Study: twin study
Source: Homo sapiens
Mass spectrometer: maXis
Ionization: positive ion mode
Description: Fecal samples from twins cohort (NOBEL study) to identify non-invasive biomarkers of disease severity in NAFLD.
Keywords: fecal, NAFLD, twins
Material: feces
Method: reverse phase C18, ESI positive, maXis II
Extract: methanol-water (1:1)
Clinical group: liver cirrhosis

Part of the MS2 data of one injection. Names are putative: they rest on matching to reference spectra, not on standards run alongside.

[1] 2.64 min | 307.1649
[122.0625,22] [124.0744,30] [126.0900,66] [C7H12NO+ (loss of C9H11NO3)] [136.0747,115] [C8H10NO+ (loss of C8H13NO3)] [138.0905,191] [C8H12NO+ (loss of C8H11NO3)] [139.0946,21] [152.0696,60] [C8H10NO2+ (loss of C8H13NO2)] [164.0701,1000] [C9H10NO2+ (loss of C7H13NO2)] [165.0726,98] [166.0855,24]
[170.0802,56] [C8H12NO3+ (loss of C8H11NO)] [182.0801,380] [C9H12NO3+ (loss of C7H11NO)] [183.0858,23] [289.1545,142] [C16H21N2O3+ (loss of H2O)] [290.1611,33] [291.1691,124] [292.1679,37] [307.1628,121] [precursor]
Annotation?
Composition C16H23N2O4+; not identified further.

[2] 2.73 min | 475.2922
[120.0796,98] [C8H10N+] [219.1488,104] [C13H19N2O+] [220.1521,24] [229.1549,1000] [C14H19N3+•] [230.1579,131] [247.1440,63] [C14H19N2O2+] [376.2240,52]
What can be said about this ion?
Ion C25H39N4O5+, likely [M+H]+ of C25H38N4O5; structure open.
Chance of each structure for C25H38N4O5 [M+H]+: CCC(C)C(NC(=O)C1CCCN1C(=O)C(Cc1ccccc1)NC(=O)C(N)C(C)C)C(=O)O (in silico): 0.12; CC(C)CC(NC(=O)C1CCCN1C(=O)C(Cc1ccccc1)NC(=O)C(N)C(C)C)C(=O)O (in silico): 0.05; something else: 0.83

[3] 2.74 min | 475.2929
[120.0797,76] [C8H10N+] [183.1531,22] [219.1494,108] [229.1547,1000] [C11H21N2O3+] [230.1569,106] [231.1645,44] [245.1319,26] [247.1438,58] [C14H19N2O2+] [261.1650,34] [344.1929,29]
[376.2241,78] [472.2580,30] [475.2948,21]
Best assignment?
Ion C25H39N4O5+, likely [M+H]+ of C25H38N4O5; structure open.
Chance of each structure for C25H38N4O5 [M+H]+: CCC(C)C(NC(=O)C1CCCN1C(=O)C(Cc1ccccc1)NC(=O)C(N)C(C)C)C(=O)O (in silico): 0.12; CC(C)CC(NC(=O)C1CCCN1C(=O)C(Cc1ccccc1)NC(=O)C(N)C(C)C)C(=O)O (in silico): 0.05; something else: 0.83

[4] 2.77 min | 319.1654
[106.0649,45] [C7H8N+] [124.0751,41] [C7H10NO+ (loss of C10H13NO3)] [132.0799,35] [134.0594,75] [C8H8NO+ (loss of C9H15NO3)] [135.0674,53] [148.0749,565] [C9H10NO+ (loss of C8H13NO3)] [149.0801,60] [166.0857,1000] [C9H12NO2+ (loss of C8H11NO2)] [167.0906,116] [176.0706,48] [C10H10NO2+ (loss of C7H13NO2)]
[194.0809,725] [C10H12NO3+ (loss of C7H11NO)] [195.0852,81] [196.0916,23] [231.1505,49] [259.1460,67] [273.1593,401] [C16H21N2O2+ (loss of CH2O2)] [274.1644,68] [283.1439,27] [291.1707,168] [292.1742,32]
[301.1552,511] [302.1571,92] [319.1650,236] [precursor]
Annotation?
Ion C17H23N2O4+, likely [M+H]+ of C17H22N2O4; structure open.

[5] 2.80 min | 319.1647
[106.0637,23] [120.0778,33] [124.0739,48] [C7H10NO+ (loss of C10H13NO3)] [132.0811,60] [133.0606,23] [134.0591,130] [C8H8NO+ (loss of C9H15NO3)] [138.0914,26] [148.0748,439] [C9H10NO+ (loss of C8H13NO3)] [149.0817,64] [166.0848,1000] [C9H12NO2+ (loss of C8H11NO2)]
[167.0896,81] [176.0705,37] [194.0803,768] [C10H12NO3+ (loss of C7H11NO)] [195.0848,88] [229.1321,46] [C14H17N2O+ (loss of C3H6O3)] [230.1386,22] [231.1503,39] [257.1271,47] [C15H17N2O2+ (loss of C2H6O2)] [259.1455,55] [271.1414,38]
[273.1591,319] [C16H21N2O2+ (loss of CH2O2)] [274.1599,55] [283.1382,22] [289.1501,27] [290.1583,20] [291.1671,174] [C16H23N2O3+ (loss of CO)] [292.1695,46] [301.1528,500] [C17H21N2O3+ (loss of H2O)] [302.1600,85] [304.1197,39]
[319.1624,302] [precursor]
Identity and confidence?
Composition C17H23N2O4+; not identified further.

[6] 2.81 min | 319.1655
[83.0827,37] [108.0805,24] [124.0770,72] [126.0897,80] [C7H12NO+ (loss of C10H11NO3)] [132.0798,25] [134.0577,124] [135.0653,31] [136.0754,85] [C8H10NO+ (loss of C9H13NO3)] [148.0746,652] [C9H10NO+ (loss of C8H13NO3)] [149.0762,108]
[150.0927,50] [166.0857,1000] [C9H12NO2+ (loss of C8H11NO2)] [167.0875,107] [168.1011,155] [C9H14NO2+ (loss of C8H9NO2)] [176.0716,76] [177.0763,32] [178.0863,69] [C10H12NO2+ (loss of C7H11NO2)] [194.0808,893] [C10H12NO3+ (loss of C7H11NO)] [195.0833,126] [196.0947,84] [C10H14NO3+ (loss of C7H9NO)]
[229.1335,45] [C14H17N2O+ (loss of C3H6O3)] [231.1480,28] [259.1440,42] [C15H19N2O2+ (loss of C2H4O2)] [261.1592,39] [271.1395,26] [273.1588,365] [C16H21N2O2+ (loss of CH2O2)] [274.1652,51] [275.1738,54] [C16H23N2O2+ (loss of CO2)] [289.1522,56] [C16H21N2O3+ (loss of CH2O)] [291.1678,132] [C16H23N2O3+ (loss of CO)]
[293.1895,28] [301.1549,334] [302.1544,111] [303.1725,86] [304.1156,36] [319.1643,148] [precursor]
Which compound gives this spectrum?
Ion C17H23N2O4+, likely [M+H]+ of C17H22N2O4; structure open.

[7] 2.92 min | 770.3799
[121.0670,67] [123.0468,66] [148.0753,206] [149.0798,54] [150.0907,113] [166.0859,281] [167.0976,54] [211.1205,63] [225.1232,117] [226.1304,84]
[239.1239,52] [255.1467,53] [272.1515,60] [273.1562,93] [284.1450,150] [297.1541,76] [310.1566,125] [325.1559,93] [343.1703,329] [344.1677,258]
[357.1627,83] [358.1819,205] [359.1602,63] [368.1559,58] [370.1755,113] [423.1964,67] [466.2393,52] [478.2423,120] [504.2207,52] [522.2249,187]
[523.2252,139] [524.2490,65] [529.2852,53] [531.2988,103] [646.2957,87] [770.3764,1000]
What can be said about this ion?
Unknown.

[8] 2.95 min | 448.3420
[82.0677,27] [100.0746,33] [110.0730,24] [128.0691,149] [C6H10NO2+] [133.0850,25] [156.1020,33] [161.1327,37] [165.0967,21] [178.1218,20] [255.2079,21]
[271.2013,22] [273.2195,78] [C19H29O+ (loss of C8H17NO3)] [279.2203,21] [412.3175,27] [428.3175,164] [430.3311,1000] [C27H44NO3+ (loss of H2O)] [431.3322,223] [446.3239,29] [448.3420,31] [precursor]
What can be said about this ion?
Composition C27H46NO4+; not identified further. Class: Steroids and steroid derivatives.

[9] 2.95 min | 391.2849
[85.0622,93] [93.0734,174] [102.0663,87] [109.1032,165] [119.0867,206] [125.0938,81] [131.0483,106] [C9H7O+] [131.0835,156] [145.0883,100] [147.1140,100]
[155.0840,87] [C12H11+] [159.1145,115] [161.1293,106] [167.1051,103] [C10H15O2+] [171.1139,90] [198.1384,81] [207.1379,159] [C13H19O2+ (loss of C11H20O2)] [208.1168,84] [245.1732,103] [C13H25O4+ (loss of C11H14)] [245.1910,109]
[248.0856,87] [260.1876,87] [263.1787,84] [264.1017,81] [271.1886,171] [C15H27O4+ (loss of C9H12)] [287.8596,84] [293.0728,81] [319.1304,106] [337.2529,212] [338.2598,106] [C24H34O+•]
[355.2600,1000] [C24H35O2+ (loss of 2 H2O)] [356.2644,100] [373.2722,607] [C24H37O3+ (loss of H2O)] [374.2773,125] [377.6976,97] [389.2561,97]
Which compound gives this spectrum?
Composition C24H39O4+; not identified further. Class: Steroids and steroid derivatives.

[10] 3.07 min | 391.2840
[91.0526,101] [C7H7+] [95.0858,70] [C7H11+] [105.0662,59] [107.0833,84] [109.0995,67] [C8H13+] [119.0836,88] [123.1184,51] [131.0833,48] [133.0998,120] [C10H13+] [134.1002,65]
[135.1169,140] [C10H15+] [145.1008,79] [C11H13+] [147.1162,130] [C11H15+] [149.0975,54] [158.1049,83] [159.1167,67] [C12H15+] [161.1317,96] [C12H17+] [170.1025,52] [171.1165,89] [C13H15+] [173.1339,53]
[175.1127,67] [175.1478,57] [C13H19+] [189.1273,54] [C13H17O+] [207.1402,83] [211.1476,51] [C16H19+ (loss of C8H20O4)] [213.1623,61] [C16H21+ (loss of C8H18O4)] [227.1772,81] [C17H23+ (loss of C7H16O4)] [239.1765,52] [313.2183,64] [319.2376,81]
[337.2463,139] [353.2476,58] [355.2622,1000] [C24H35O2+ (loss of 2 H2O)] [356.2683,252] [357.2725,75] [373.2740,149]
What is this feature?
Composition C24H39O4+; not identified further. Class: Steroids and steroid derivatives.

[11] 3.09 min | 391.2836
[95.0856,45] [C7H11+] [105.0699,67] [C8H9+] [119.0839,39] [121.0992,54] [131.0867,51] [133.1022,45] [135.1146,30] [143.0863,27] [147.1175,97] [148.1164,34]
[157.0968,28] [159.1160,67] [C12H15+] [161.1295,52] [169.1036,37] [171.1167,67] [C13H15+] [185.1331,64] [197.1315,36] [207.1363,56] [C13H19O2+ (loss of C11H20O2)] [213.1680,40] [225.1616,32]
[235.1730,31] [241.1875,39] [247.1754,28] [259.1691,50] [C17H23O2+ (loss of C7H16O2)] [261.1850,41] [313.2245,30] [319.2474,31] [335.2290,27] [337.2463,95] [353.2445,57]
[354.2509,46] [355.2621,1000] [C24H35O2+ (loss of 2 H2O)] [356.2656,135] [371.2573,64] [373.2705,121] [C24H37O3+ (loss of H2O)] [374.2767,29]
Best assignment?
Composition C24H39O4+; not identified further. Class: Steroids and steroid derivatives.

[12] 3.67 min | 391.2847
[107.0854,81] [C8H11+] [119.0824,35] [121.0992,66] [123.1169,36] [133.1028,45] [145.1011,35] [147.1164,51] [C11H15+] [162.1292,32] [199.1457,60] [C15H19+ (loss of C9H20O4)] [201.1618,52] [C15H21+ (loss of C9H18O4)]
[203.1714,30] [215.1784,145] [C16H23+ (loss of C8H16O4)] [229.1607,47] [233.1912,123] [234.1940,38] [247.1742,52] [261.1845,63] [C17H25O2+ (loss of C7H14O2)] [268.1317,40] [309.2513,47] [327.2678,776] [C23H35O+ (loss of CH2O2 + H2O)]
[328.2693,201] [329.2793,45] [335.2378,42] [337.2550,133] [353.2407,32] [355.1945,35] [355.2630,580] [C24H35O2+ (loss of 2 H2O)] [356.2672,115] [371.2609,69] [372.2563,37]
[373.2729,1000] [C24H37O3+ (loss of H2O)] [374.2440,41] [374.2802,174] [C24H38O3+•] [389.2305,32] [389.2685,79] [391.2862,115] [precursor]
Best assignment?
Composition C24H39O4+; not identified further. Class: Steroids and steroid derivatives.

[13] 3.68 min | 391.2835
[93.0721,90] [107.0880,83] [119.0838,110] [C9H11+] [121.1010,122] [C9H13+] [133.0996,158] [C10H13+] [137.0511,65] [137.1104,81] [161.1292,72] [173.0989,77] [173.1323,142] [C13H17+]
[193.1209,74] [C12H17O2+ (loss of C12H22O2)] [195.1301,77] [201.1320,68] [209.1328,68] [213.1708,77] [215.1737,200] [225.0372,79] [231.1745,77] [235.1711,86] [239.1791,95]
[259.1750,95] [261.1863,70] [268.1360,95] [309.2551,164] [C23H33+ (loss of CH6O4)] [327.2651,1000] [C23H35O+ (loss of CH2O2 + H2O)] [328.2694,268] [329.2615,97] [337.2463,106] [353.2558,178] [355.2634,696]
[356.2569,171] [356.2797,209] [371.2536,149] [373.2729,718] [C24H37O3+ (loss of H2O)] [374.2841,92] [389.2755,135]
Annotation?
Composition C24H39O4+; not identified further.

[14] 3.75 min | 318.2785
[80.0481,236] [C5H6N+] [81.0492,41] [107.0851,36] [C8H11+] [188.1425,27] [C13H18N+ (loss of C8H18O)] [219.0889,36] [255.0876,33] [275.1441,47] [298.2790,27] [318.2786,1000] [precursor]
Identity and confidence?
Composition C21H36NO+; not identified further.

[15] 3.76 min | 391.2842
[105.0700,22] [107.0838,34] [121.1006,25] [133.1010,38] [135.1158,32] [147.1164,37] [159.1154,25] [161.1318,54] [C12H17+] [163.1500,25] [193.1216,31] [C12H17O2+ (loss of C12H22O2)]
[199.1474,42] [C15H19+ (loss of C9H20O4)] [201.1650,33] [213.1594,41] [215.1782,96] [C16H23+ (loss of C8H16O4)] [229.1636,23] [245.1572,54] [247.1690,30] [C16H23O2+ (loss of C8H16O2)] [259.1732,52] [273.1869,31] [309.2596,200]
[310.2634,63] [319.2421,41] [C24H31+ (loss of H8O4)] [327.2680,567] [C23H35O+ (loss of CH2O2 + H2O)] [328.2712,94] [337.2515,219] [C24H33O+ (loss of 3 H2O)] [338.2555,81] [353.2522,27] [355.2630,1000] [C24H35O2+ (loss of 2 H2O)] [356.2674,199] [357.2691,30]
[371.2625,27] [373.2730,875] [C24H37O3+ (loss of H2O)] [374.2777,192] [375.2781,39] [389.2706,80] [391.2840,231] [precursor]
What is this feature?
Tentative: 12-Ketolithocholic acid (C24H38O4, [M+H]+), C1CC2CC(O)CCC2(C)C2CC(=O)C3(C)C(C(C)CCC(=O)O)CCC3C12, or a close isomer. (Lipids and lipid-like molecules > Steroids and steroid derivatives)

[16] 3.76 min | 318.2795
[80.0486,208] [C5H6N+] [81.0577,30] [109.0984,30] [133.0688,28] [137.1246,43] [139.1470,41] [C10H19+ (loss of C11H17NO)] [193.0058,32] [316.7590,26] [318.2775,1000] [precursor]
Annotation?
Composition C21H36NO+; not identified further.

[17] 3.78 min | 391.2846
[81.0664,81] [93.0688,105] [C7H9+] [95.0883,114] [105.0686,98] [C8H9+] [109.1017,102] [119.0874,162] [123.0775,76] [133.0986,98] [145.1008,245] [C11H13+] [155.0727,88]
[159.1181,152] [163.1396,86] [163.1577,79] [185.1318,117] [C14H17+] [193.1208,160] [C12H17O2+ (loss of C12H22O2)] [199.1453,145] [200.1530,148] [207.1341,121] [215.1831,176] [245.1589,121]
[245.1863,98] [252.2580,83] [258.1908,83] [287.1438,76] [309.2587,167] [310.2539,112] [319.2368,117] [326.9599,83] [327.2706,357] [328.2793,131]
[337.2518,310] [C24H33O+ (loss of 3 H2O)] [355.2632,1000] [C24H35O2+ (loss of 2 H2O)] [356.2672,98] [371.2605,167] [373.2713,569] [C24H37O3+ (loss of H2O)] [374.2799,267] [C24H38O3+•]
What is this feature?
Composition C24H39O4+; not identified further. Class: Steroids and steroid derivatives.

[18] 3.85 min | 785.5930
[81.0683,29] [119.0853,46] [C9H11+] [121.1003,115] [C9H13+] [135.1152,31] [149.1311,57] [C11H17+] [161.1320,133] [C12H17+] [163.1468,46] [C12H19+] [173.1341,29] [181.1248,30] [195.1325,37]
[199.1483,30] [201.1611,52] [203.1456,30] [207.1431,33] [211.1396,35] [215.1776,67] [C16H23+] [229.1935,40] [C17H25+] [235.1664,48] [C15H23O2+] [247.1695,35] [249.1887,29]
[261.1856,61] [263.1930,32] [275.2017,46] [337.2520,65] [C24H33O+] [339.2670,96] [C24H35O+] [355.2610,175] [C24H35O2+] [356.2677,28] [357.2780,1000] [C24H37O2+] [358.2815,340] [359.2833,44]
[373.2741,157] [374.2797,54] [375.2865,222] [C24H39O3+] [376.2921,35] [391.2863,95] [392.2890,31]
Best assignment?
Composition C48H81O8+; not identified further. Class: Steroids and steroid derivatives.
Chance of each structure for C24H40O4 [2M+H]+: Deoxycholic acid, CC(CCC(=O)O)C1CCC2C3CCC4CC(O)CCC4(C)C3CC(O)C12C: 0.30; ChenoDeoxyCholic acid, CC(CCC(=O)O)C1CCC2C3C(O)CC4CC(O)CCC4(C)C3CCC12C: 0.13; Hyodeoxycholic acid, CC(CCC(=O)O)C1CCC2C3CC(O)C4CC(O)CCC4(C)C3CCC12C: 0.05; CC(CCC(=O)O)C1CCC2C3CCC4CC(O)CCC4(C)C3C(O)CC12C: 0.04; 1beta,3alpha-Dihydroxy-5beta-cholan-24-oic Acid, CC(CCC(=O)O)C1CCC2C3CCC4CC(O)CC(O)C4(C)C3CCC12C: 0.03; something else: 0.45
